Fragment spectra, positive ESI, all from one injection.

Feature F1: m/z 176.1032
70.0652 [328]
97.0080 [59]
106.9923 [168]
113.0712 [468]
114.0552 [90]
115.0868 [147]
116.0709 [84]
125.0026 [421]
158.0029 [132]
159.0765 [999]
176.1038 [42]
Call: Ion C6H14N3O3+, likely [M+H]+ of C6H13N3O3; structure open. Class: Carboxylic acids and derivatives. tR 0.9 min.
Peak formulas, by exact mass: 70.0652: C4H8N+; 113.0712: C5H9N2O+; 114.0552: C5H8NO2+; 115.0868: C5H11N2O+; 116.0709: C5H10NO2+; 159.0765: C6H11N2O3+; 176.1038: precursor
Candidates for C6H13N3O3 [M+H]+, with the chance of each: Citrulline, NC(=O)NCCCC(N)C(=O)O 0.14; something else 0.86

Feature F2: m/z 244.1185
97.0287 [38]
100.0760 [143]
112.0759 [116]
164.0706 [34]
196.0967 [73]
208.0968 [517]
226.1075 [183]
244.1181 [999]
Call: Ion formula C11H18NO5+; adduct and structure open. Class: Organooxygen compounds. tR 1.1 min.
Peak formulas, by exact mass: 97.0287: C5H5O2+; 100.0760: C5H10NO+; 112.0759: C6H10NO+; 164.0706: C9H10NO2+; 196.0967: C10H14NO3+; 208.0968: C11H14NO3+; 226.1075: C11H16NO4+; 244.1181: precursor
Candidates for C11H19NO6 [M+H-H2O]+, with the chance of each: O=C1CCCCN1CC1(O)OC(CO)C(O)C1O (in silico) 0.09; O=C1CCCCN1CC1(O)OCC(O)C(O)C1O (in silico) 0.04; something else 0.87

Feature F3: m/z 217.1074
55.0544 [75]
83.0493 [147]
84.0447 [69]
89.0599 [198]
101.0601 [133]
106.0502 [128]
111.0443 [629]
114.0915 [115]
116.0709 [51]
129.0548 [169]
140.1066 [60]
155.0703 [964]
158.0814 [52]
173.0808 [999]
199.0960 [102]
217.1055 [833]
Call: Unassigned. tR 1.1 min.

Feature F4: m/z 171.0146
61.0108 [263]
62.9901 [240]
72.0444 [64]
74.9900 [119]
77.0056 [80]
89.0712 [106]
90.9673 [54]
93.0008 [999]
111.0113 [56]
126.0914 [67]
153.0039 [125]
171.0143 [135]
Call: Ion C4H11O3S2+, likely [M+H]+ of C4H10O3S2; structure open. tR 2.0 min.
Peak formulas, by exact mass: 61.0108: C2H5S+; 62.9901: CH3OS+; 74.9900: C2H3OS+; 77.0056: C2H5OS+; 90.9673: C2H3S2+; 93.0008: C2H5O2S+; 111.0113: C2H7O3S+; 153.0039: C4H9O2S2+; 171.0143: precursor

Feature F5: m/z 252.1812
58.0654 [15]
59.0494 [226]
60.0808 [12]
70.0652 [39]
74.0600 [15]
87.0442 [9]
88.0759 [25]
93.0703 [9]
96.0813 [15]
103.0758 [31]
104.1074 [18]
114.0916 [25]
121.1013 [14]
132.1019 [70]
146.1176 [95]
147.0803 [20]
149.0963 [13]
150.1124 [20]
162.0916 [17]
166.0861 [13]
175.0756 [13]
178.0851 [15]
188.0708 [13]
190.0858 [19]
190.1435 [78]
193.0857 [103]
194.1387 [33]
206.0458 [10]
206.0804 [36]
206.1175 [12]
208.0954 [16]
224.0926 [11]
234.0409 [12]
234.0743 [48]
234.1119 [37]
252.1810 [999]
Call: Ion C11H26NO5+, likely [M+H]+ of C11H25NO5; structure open. tR 2.2 min.
Peak formulas, by exact mass: 58.0654: C3H8N+; 59.0494: C3H7O+; 60.0808: C3H10N+; 70.0652: C4H8N+; 74.0600: C3H8NO+; 87.0442: C4H7O2+; 88.0759: C4H10NO+; 93.0703: C7H9+; 96.0813: C6H10N+; 103.0758: C5H11O2+; 104.1074: C5H14NO+; 114.0916: C6H12NO+; 121.1013: C9H13+; 132.1019: C6H14NO2+; 146.1176: C7H16NO2+; 149.0963: C10H13O+; 150.1124: C6H16NO3+; 190.1435: C9H20NO3+; 194.1387: C8H20NO4+; 252.1810: precursor

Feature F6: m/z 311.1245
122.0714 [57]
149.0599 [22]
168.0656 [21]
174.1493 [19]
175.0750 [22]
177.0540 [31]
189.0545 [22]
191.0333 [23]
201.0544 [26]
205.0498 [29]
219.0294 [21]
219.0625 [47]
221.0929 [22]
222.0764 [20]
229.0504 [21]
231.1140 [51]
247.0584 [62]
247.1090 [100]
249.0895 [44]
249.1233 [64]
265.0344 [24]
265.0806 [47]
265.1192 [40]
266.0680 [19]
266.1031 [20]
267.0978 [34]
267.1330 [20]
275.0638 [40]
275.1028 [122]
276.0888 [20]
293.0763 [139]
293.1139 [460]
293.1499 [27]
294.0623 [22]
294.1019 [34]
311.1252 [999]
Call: Ion formula C14H19N2O6+; adduct and structure open. tR 2.3 min.
Peak formulas, by exact mass: 149.0599: C9H9O2+; 168.0656: C8H10NO3+; 175.0750: C11H11O2+; 177.0540: C10H9O3+; 189.0545: C11H9O3+; 191.0333: C10H7O4+; 201.0544: C12H9O3+; 205.0498: C11H9O4+; 219.0294: C11H7O5+; 221.0929: C11H13N2O3+; 222.0764: C11H12NO4+; 229.0504: C13H9O4+; 231.1140: C13H15N2O2+; 247.1090: C13H15N2O3+; 249.1233: C13H17N2O3+; 265.1192: C13H17N2O4+; 266.1031: C13H16NO5+; 267.0978: C12H15N2O5+; 267.1330: C13H19N2O4+; 275.1028: C14H15N2O4+; 293.1139: C14H17N2O5+; 311.1252: precursor
Candidates for C14H18N2O6 [M+H]+, with the chance of each: O=C(O)CCCCN=CC=C1C=C(C(=O)O)NC(C(=O)O)C1 0.17; O=C(O)CCCNC1=CC(=O)C(NCCCC(=O)O)=CC1=O 0.16; something else 0.67

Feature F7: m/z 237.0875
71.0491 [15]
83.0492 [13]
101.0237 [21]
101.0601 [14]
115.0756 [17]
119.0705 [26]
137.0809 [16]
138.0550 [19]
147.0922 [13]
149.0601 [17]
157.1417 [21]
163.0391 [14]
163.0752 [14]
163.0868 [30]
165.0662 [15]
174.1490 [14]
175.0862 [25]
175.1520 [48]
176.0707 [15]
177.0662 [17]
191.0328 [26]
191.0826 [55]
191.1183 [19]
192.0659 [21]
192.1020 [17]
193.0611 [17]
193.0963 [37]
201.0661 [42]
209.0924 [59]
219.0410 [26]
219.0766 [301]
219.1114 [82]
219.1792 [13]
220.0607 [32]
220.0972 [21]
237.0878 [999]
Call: Ion formula C11H13N2O4+; adduct and structure open. tR 2.3 min.
Peak formulas, by exact mass: 71.0491: C4H7O+; 83.0492: C5H7O+; 101.0237: C4H5O3+; 101.0601: C5H9O2+; 138.0550: C7H8NO2+; 147.0922: C9H11N2+; 149.0601: C9H9O2+; 163.0391: C9H7O3+; 163.0752: C10H11O2+; 163.0868: C9H11N2O+; 165.0662: C8H9N2O2+; 175.0862: C10H11N2O+; 176.0707: C10H10NO2+; 177.0662: C9H9N2O2+; 191.0826: C10H11N2O2+; 192.0659: C10H10NO3+; 193.0611: C9H9N2O3+; 201.0661: C11H9N2O2+; 209.0924: C10H13N2O3+; 219.0766: C11H11N2O3+; 220.0607: C11H10NO4+; 237.0878: precursor

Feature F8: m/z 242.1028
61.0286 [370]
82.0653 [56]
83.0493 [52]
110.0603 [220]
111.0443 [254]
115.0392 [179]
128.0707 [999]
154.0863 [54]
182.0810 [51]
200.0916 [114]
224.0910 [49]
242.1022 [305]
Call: Ion formula C11H16NO5+; adduct and structure open. tR 2.4 min.
Peak formulas, by exact mass: 61.0286: C2H5O2+; 82.0653: C5H8N+; 83.0493: C5H7O+; 110.0603: C6H8NO+; 111.0443: C6H7O2+; 115.0392: C5H7O3+; 128.0707: C6H10NO2+; 154.0863: C8H12NO2+; 182.0810: C9H12NO3+; 200.0916: C9H14NO4+; 224.0910: C11H14NO4+; 242.1022: precursor

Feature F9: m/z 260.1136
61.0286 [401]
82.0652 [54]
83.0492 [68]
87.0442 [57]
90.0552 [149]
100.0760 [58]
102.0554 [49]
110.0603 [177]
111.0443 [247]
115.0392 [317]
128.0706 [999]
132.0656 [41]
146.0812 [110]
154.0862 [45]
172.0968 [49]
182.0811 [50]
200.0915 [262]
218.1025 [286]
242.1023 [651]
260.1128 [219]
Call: Ion formula C11H18NO6+; adduct and structure open. tR 2.4 min.
Peak formulas, by exact mass: 61.0286: C2H5O2+; 82.0652: C5H8N+; 83.0492: C5H7O+; 87.0442: C4H7O2+; 90.0552: C3H8NO2+; 100.0760: C5H10NO+; 102.0554: C4H8NO2+; 110.0603: C6H8NO+; 111.0443: C6H7O2+; 115.0392: C5H7O3+; 128.0706: C6H10NO2+; 132.0656: C5H10NO3+; 146.0812: C6H12NO3+; 154.0862: C8H12NO2+; 172.0968: C8H14NO3+; 182.0811: C9H12NO3+; 200.0915: C9H14NO4+; 218.1025: C9H16NO5+; 242.1023: C11H16NO5+; 260.1128: precursor

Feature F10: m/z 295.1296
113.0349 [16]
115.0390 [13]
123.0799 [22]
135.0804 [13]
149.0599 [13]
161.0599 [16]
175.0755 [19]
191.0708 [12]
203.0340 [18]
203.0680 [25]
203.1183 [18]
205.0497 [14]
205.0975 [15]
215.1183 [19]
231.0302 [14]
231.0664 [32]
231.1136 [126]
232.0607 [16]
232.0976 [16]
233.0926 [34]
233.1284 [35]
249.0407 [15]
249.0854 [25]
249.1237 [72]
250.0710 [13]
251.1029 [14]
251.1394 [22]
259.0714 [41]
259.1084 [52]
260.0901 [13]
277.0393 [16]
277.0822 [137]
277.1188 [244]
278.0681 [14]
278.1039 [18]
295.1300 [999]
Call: Ion formula C14H19N2O5+; adduct and structure open. tR 2.4 min.
Peak formulas, by exact mass: 113.0349: C4H5N2O2+; 115.0390: C5H7O3+; 123.0799: C8H11O+; 135.0804: C9H11O+; 149.0599: C9H9O2+; 161.0599: C10H9O2+; 175.0755: C11H11O2+; 191.0708: C11H11O3+; 203.0340: C11H7O4+; 203.1183: C12H15N2O+; 205.0497: C11H9O4+; 205.0975: C11H13N2O2+; 215.1183: C13H15N2O+; 231.0664: C13H11O4+; 231.1136: C13H15N2O2+; 232.0607: C12H10NO4+; 232.0976: C13H14NO3+; 233.0926: C12H13N2O3+; 233.1284: C13H17N2O2+; 249.1237: C13H17N2O3+; 250.0710: C12H12NO5+; 251.1029: C12H15N2O4+; 251.1394: C13H19N2O3+; 259.1084: C14H15N2O3+; 277.1188: C14H17N2O4+; 278.1039: C14H16NO5+; 295.1300: precursor

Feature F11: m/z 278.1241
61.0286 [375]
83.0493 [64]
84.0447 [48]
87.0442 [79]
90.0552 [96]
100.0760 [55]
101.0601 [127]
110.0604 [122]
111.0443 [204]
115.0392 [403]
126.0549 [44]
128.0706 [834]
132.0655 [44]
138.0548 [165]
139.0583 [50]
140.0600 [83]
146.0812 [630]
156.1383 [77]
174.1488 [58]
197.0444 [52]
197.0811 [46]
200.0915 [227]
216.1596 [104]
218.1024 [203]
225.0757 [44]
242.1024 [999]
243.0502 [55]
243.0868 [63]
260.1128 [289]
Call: Ion C11H20NO7+, likely [M+H]+ of C11H19NO7; structure open. tR 2.5 min.
Peak formulas, by exact mass: 61.0286: C2H5O2+; 83.0493: C5H7O+; 84.0447: C4H6NO+; 87.0442: C4H7O2+; 90.0552: C3H8NO2+; 100.0760: C5H10NO+; 101.0601: C5H9O2+; 110.0604: C6H8NO+; 111.0443: C6H7O2+; 115.0392: C5H7O3+; 126.0549: C6H8NO2+; 128.0706: C6H10NO2+; 132.0655: C5H10NO3+; 138.0548: C7H8NO2+; 146.0812: C6H12NO3+; 156.1383: C9H18NO+; 197.0444: C9H9O5+; 197.0811: C10H13O4+; 200.0915: C9H14NO4+; 218.1024: C9H16NO5+; 225.0757: C11H13O5+; 242.1024: C11H16NO5+; 243.0868: C11H15O6+; 260.1128: C11H18NO6+

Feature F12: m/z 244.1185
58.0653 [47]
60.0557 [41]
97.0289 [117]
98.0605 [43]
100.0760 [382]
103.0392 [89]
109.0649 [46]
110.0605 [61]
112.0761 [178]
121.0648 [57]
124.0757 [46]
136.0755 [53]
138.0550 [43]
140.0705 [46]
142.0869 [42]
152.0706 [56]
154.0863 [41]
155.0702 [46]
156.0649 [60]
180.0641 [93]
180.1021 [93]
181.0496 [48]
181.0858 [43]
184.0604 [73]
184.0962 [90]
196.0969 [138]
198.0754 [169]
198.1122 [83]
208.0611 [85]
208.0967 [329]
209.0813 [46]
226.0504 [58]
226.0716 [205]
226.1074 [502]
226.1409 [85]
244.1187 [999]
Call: Ion formula C11H18NO5+; adduct and structure open. tR 2.5 min.
Peak formulas, by exact mass: 58.0653: C3H8N+; 97.0289: C5H5O2+; 98.0605: C5H8NO+; 100.0760: C5H10NO+; 103.0392: C4H7O3+; 109.0649: C7H9O+; 110.0605: C6H8NO+; 112.0761: C6H10NO+; 121.0648: C8H9O+; 124.0757: C7H10NO+; 136.0755: C8H10NO+; 138.0550: C7H8NO2+; 140.0705: C7H10NO2+; 142.0869: C7H12NO2+; 152.0706: C8H10NO2+; 154.0863: C8H12NO2+; 155.0702: C8H11O3+; 156.0649: C7H10NO3+; 180.1021: C10H14NO2+; 181.0496: C9H9O4+; 181.0858: C10H13O3+; 184.0604: C8H10NO4+; 184.0962: C9H14NO3+; 196.0969: C10H14NO3+; 198.0754: C9H12NO4+; 198.1122: C10H16NO3+; 208.0967: C11H14NO3+; 209.0813: C11H13O4+; 226.1074: C11H16NO4+; 244.1187: precursor

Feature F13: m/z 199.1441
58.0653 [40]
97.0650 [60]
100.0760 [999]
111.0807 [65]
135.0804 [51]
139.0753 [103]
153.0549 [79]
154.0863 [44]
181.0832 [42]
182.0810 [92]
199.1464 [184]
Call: Ion formula C10H19N2O2+; adduct and structure open. tR 2.5 min.
Peak formulas, by exact mass: 58.0653: C3H8N+; 97.0650: C6H9O+; 100.0760: C5H10NO+; 111.0807: C7H11O+; 135.0804: C9H11O+; 139.0753: C8H11O2+; 154.0863: C8H12NO2+; 199.1464: precursor

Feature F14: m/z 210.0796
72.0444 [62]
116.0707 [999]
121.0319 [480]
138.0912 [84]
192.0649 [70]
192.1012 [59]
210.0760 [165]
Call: Ion C7H16NO4S+, likely [M+H]+ of C7H15NO4S; structure open. tR 2.6 min.
Peak formulas, by exact mass: 72.0444: C3H6NO+; 116.0707: C5H10NO2+; 121.0319: C4H9O2S+

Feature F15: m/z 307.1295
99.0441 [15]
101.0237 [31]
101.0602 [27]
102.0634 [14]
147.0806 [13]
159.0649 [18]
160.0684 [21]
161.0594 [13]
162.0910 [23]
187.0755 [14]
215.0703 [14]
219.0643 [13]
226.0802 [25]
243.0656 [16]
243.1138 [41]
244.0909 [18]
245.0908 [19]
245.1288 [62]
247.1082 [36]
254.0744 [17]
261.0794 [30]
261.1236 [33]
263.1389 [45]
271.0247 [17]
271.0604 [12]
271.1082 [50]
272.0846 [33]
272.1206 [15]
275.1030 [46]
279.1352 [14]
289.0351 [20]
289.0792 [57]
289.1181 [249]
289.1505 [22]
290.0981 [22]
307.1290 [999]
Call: Ion formula C15H19N2O5+; adduct and structure open. tR 2.7 min.
Peak formulas, by exact mass: 99.0441: C5H7O2+; 101.0237: C4H5O3+; 101.0602: C5H9O2+; 147.0806: C10H11O+; 159.0649: C7H11O4+; 161.0594: C10H9O2+; 162.0910: C10H12NO+; 187.0755: C12H11O2+; 215.0703: C13H11O3+; 243.0656: C14H11O4+; 243.1138: C14H15N2O2+; 245.1288: C14H17N2O2+; 247.1082: C13H15N2O3+; 261.1236: C14H17N2O3+; 263.1389: C14H19N2O3+; 271.1082: C15H15N2O3+; 275.1030: C14H15N2O4+; 279.1352: C14H19N2O4+; 289.1181: C15H17N2O4+; 307.1290: precursor

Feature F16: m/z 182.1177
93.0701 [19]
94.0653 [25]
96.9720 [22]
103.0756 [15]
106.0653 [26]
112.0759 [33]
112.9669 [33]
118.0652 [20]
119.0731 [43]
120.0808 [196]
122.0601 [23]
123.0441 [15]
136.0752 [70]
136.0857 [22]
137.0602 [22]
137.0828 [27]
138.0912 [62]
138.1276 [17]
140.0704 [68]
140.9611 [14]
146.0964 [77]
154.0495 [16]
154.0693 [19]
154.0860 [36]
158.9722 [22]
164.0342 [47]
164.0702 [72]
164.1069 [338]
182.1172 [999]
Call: Level 3: C10H15NO2 | [M+H]+ | N-Phenyldiethanolamine or isomer | OCCN(CCO)c1ccccc1. tR 2.7 min.
Peak formulas, by exact mass: 106.0653: C7H8N+; 118.0652: C8H8N+; 119.0731: C8H9N+•; 120.0808: C8H10N+; 138.0912: C8H12NO+; 146.0964: C10H12N+; 164.1069: C10H14NO+; 182.1172: precursor

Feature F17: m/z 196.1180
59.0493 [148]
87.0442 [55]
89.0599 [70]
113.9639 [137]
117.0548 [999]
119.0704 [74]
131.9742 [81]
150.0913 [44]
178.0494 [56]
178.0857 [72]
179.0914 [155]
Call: Ion C7H18NO5+, likely [M+NH4]+ of C7H14O5; structure open. tR 2.8 min.
Peak formulas, by exact mass: 59.0493: C3H7O+; 87.0442: C4H7O2+; 89.0599: C4H9O2+; 117.0548: C5H9O3+; 119.0704: C5H11O3+; 179.0914: C7H15O5+
Candidates for C7H14O5 [M+NH4]+, with the chance of each: 2-(2-hydroxyethoxy)ethyl 2-methoxyacetate, COCC(=O)OCCOCCO 0.11; methyl 2-[2-(2-hydroxyethoxy)ethoxy]acetate, COC(=O)COCCOCCO 0.05; something else 0.84

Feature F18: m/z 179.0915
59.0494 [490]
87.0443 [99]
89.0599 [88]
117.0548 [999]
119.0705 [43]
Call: Ion C7H15O5+, likely [M+H]+ of C7H14O5; structure open. tR 2.8 min.
Peak formulas, by exact mass: 59.0494: C3H7O+; 87.0443: C4H7O2+; 89.0599: C4H9O2+; 117.0548: C5H9O3+; 119.0705: C5H11O3+
Candidates for C7H14O5 [M+H]+, with the chance of each: 2-(2-hydroxyethoxy)ethyl 2-methoxyacetate, COCC(=O)OCCOCCO 0.07; methyl 2-[2-(2-hydroxyethoxy)ethoxy]acetate, COC(=O)COCCOCCO 0.06; something else 0.87

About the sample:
Species named by the depositors: Cyanobacteria
Mass spectrometer: Q Exactive
Preparation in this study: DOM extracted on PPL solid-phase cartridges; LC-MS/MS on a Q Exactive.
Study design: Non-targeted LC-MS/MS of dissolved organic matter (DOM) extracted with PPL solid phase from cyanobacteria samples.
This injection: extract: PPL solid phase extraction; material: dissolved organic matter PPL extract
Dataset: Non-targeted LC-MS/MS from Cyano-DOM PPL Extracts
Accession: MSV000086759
